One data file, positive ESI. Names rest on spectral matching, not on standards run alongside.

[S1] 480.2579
107.0486 100 C7H7O+
283.1692 28 C19H23O2+
189.1261 25 C13H17O+
147.0813 12 C10H11O+
108.0521 11
477.2446 9
177.0076 9
85.0284 8 C4H5O2+
284.1737 7
133.0650 7 C9H9O+
151.0745 5
478.2473 5
260.0976 5
125.0953 5
Which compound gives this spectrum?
C25H34O8, [M+NH4]+: 2-[1,7-bis(4-hydroxyphenyl)heptan-3-yloxy]-6-(hydroxymethyl)oxane-3,4,5-triol or an isomer (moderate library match). OCC1OC(OC(CCCCc2ccc(O)cc2)CCc2ccc(O)cc2)C(O)C(O)C1O. Retention 4.2 min.

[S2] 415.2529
89.0599 100 C4H9O2+
133.0858 64 C6H13O3+
177.1129 16 C8H17O4+
87.0438 6 C4H7O2+
90.0633 5
241.1065 5
249.0624 5
134.0889 4
259.0881 4
413.2105 3
202.1069 3
239.1274 3
305.0934 3
231.0546 2
Which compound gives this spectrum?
Ion formula C18H39O10+; adduct and structure open. Likely class: Organooxygen compounds. Retention 3.0 min.

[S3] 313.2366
149.0597 100 C9H9O2+
105.0332 38 C7H5O+
179.1425 10 C12H19O+
295.2261 10 C18H31O3+
277.2173 8 C18H29O2+
93.0704 6 C7H9+
95.0857 6 C7H11+
147.1158 6 C11H15+
81.0695 5 C6H9+
107.0851 5 C8H11+
119.0862 5 C9H11+
127.1109 5 C8H15O+
150.0631 4
109.1005 4 C8H13+
Annotation?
Ion C18H33O4+, likely [M+H]+ of C18H32O4; structure open. Retention 5.9 min.

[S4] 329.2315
149.0592 100 C9H9O2+
105.0337 38 C7H5O+
93.0707 10 C7H9+
265.2164 9 C17H29O2+
121.1010 7 C9H13+
81.0708 7 C6H9+
107.0842 7
95.0855 6 C7H11+
149.0958 6 C10H13O+
109.1013 6 C8H13+
247.2041 6 C17H27O+
229.1997 5
277.2195 5
135.0794 4 C9H11O+
Which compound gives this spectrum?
Ion formula C18H33O5+; adduct and structure open. Another ion of the same compound would help confirm this. Retention 5.7 min.

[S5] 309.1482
162.0676 100 C10H10O2+•
147.0439 99 C9H7O2+
235.0750 74 C16H11O2+
137.0592 67 C8H9O2+
133.0641 51 C9H9O+
161.0600 43 C10H9O2+
107.0490 42 C7H7O+
207.0796 41 C15H11O+
130.0402 31 C9H6O+•
179.0854 30 C14H11+
267.0986 29
131.0487 27 C9H7O+
105.0704 26 C8H9+
253.0849 22 C16H13O3+
Which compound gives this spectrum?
Tentative composition C20H21O3+. Retention 4.5 min.

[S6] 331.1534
149.0597 100 C9H9O2+
105.0337 27 C7H5O+
150.0633 11
137.0597 8 C8H9O2+
151.0748 6 C9H11O2+
227.1070 6 C15H15O2+
253.0857 5 C16H13O3+
195.0789 4
253.1226 4
125.0589 3
225.0912 3
223.0744 3
267.0989 3
285.1134 3
Best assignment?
Ion C19H23O5+, likely [M+H]+ of C19H22O5; structure open. Retention 3.3 min.

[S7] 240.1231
126.0552 100 C6H8NO2+
127.0578 15
240.1213 15 precursor
105.0330 12 C7H5O+
111.0311 10 C5H5NO2+•
233.0721 4
95.0502 4
222.1136 3
135.0839 3
83.0505 3
94.0651 3
137.0633 3
Identity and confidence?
Ion C12H18NO4+, likely [M+H]+ of C12H17NO4; structure open. Retention 2.7 min.

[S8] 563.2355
319.1060 100
301.0956 37 C19H13N2O2+
263.0798 23 C16H11N2O2+
320.1108 14
245.0688 12
247.0941 7 C15H13F2O+
563.2383 7 precursor
302.1001 5
337.1054 4
321.1106 3
227.0588 3
285.1289 3
264.0839 2
267.1560 2
Which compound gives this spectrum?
Best formula C32H32F2N2O5 as [M+H]+; not identified further. Retention 3.4 min.

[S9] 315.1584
149.0596 100 C9H9O2+
105.0331 34 C7H5O+
223.0757 23
199.0748 21 C13H11O2+
211.0750 18 C14H11O2+
237.0908 18 C16H13O2+
150.0634 10
279.1371 9 C19H19O2+
251.1060 8 C17H15O2+
195.0810 8 C14H11O+
238.0962 7
225.0901 7 C15H13O2+
219.0806 6 C16H11O+
233.0952 6 C17H13O+
Identity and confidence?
Ion C19H23O4+, likely [M+H]+ of C19H22O4; structure open. Retention 3.8 min.

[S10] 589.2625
107.0481 100 C7H7O+
127.0389 91 C6H7O3+
145.0490 26 C6H9O4+
365.1359 25 C22H21O5+
337.1038 20
103.0407 18
189.1288 18
99.0454 16
283.1699 15 C19H23O2+
109.0269 15
373.1779 13
85.0292 12 C4H5O2+
108.0536 12
391.1903 12 C25H27O4+
What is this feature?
Ion formula C31H41O11+; adduct and structure open. Retention 4.4 min.

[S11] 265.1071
145.0646 100 C10H9O+
190.0620 94 C11H10O3+•
173.0603 82 C11H9O2+
217.0859 33 C13H13O3+
117.0699 29 C9H9+
156.0564 27 C11H8O+•
155.0593 26
115.0541 25 C9H7+
205.0847 16 C12H13O3+
147.0802 11 C10H11O+
146.0697 10
191.0665 10
245.0696 10
209.1170 9 C12H17O3+
What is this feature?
Ion formula C14H17O5+; adduct and structure open. Retention 3.5 min.
Ranked candidates: COC(=O)C=CC=Cc1cc(OC)c(O)c(OC)c1 as [M+H]+ (6%); COc1cc(C2OCC3C(O)OCC23)cc(OC)c1O as [M+H-H2O]+ (5%); other (89%)

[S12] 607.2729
145.0495 100 C6H9O4+
127.0387 95 C6H7O3+
103.0389 77 C4H7O3+
107.0488 35 C7H7O+
163.0602 26 C6H11O5+
349.1808 25 C23H25O3+
85.0285 21 C4H5O2+
169.0496 21 C8H9O4+
391.1891 18
247.0805 17 C10H15O7+
337.1049 16
373.1790 15
173.0602 15 C11H9O2+
307.1688 14 C21H23O2+
Which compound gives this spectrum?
Ion C31H43O12+, likely [M+H]+ of C31H42O12; structure open. Retention 4.4 min.
Ranked candidates for C31H42O12 [M+H]+: CC(O)(CC(=O)O)CC(=O)OCC1OC(OC(CCCCc2ccc(O)cc2)CCc2ccc(O)cc2)C(O)C(O)C1O (in silico) (13%); other (87%)

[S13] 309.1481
162.0669 100 C10H10O2+•
147.0437 96 C9H7O2+
235.0750 87 C16H11O2+
137.0597 66 C8H9O2+
207.0800 46 C15H11O+
133.0650 40 C9H9O+
107.0492 39 C7H7O+
161.0606 34 C10H9O2+
105.0699 29 C8H9+
130.0402 26 C9H6O+•
236.0800 25
117.0699 24 C9H9+
103.0536 23 C8H7+
267.1007 22 C17H15O3+
Identity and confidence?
Tentative composition C20H21O3+. Retention 5.4 min.

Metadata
Species: Homo sapiens
Mass spectrometer: maXis
Preparation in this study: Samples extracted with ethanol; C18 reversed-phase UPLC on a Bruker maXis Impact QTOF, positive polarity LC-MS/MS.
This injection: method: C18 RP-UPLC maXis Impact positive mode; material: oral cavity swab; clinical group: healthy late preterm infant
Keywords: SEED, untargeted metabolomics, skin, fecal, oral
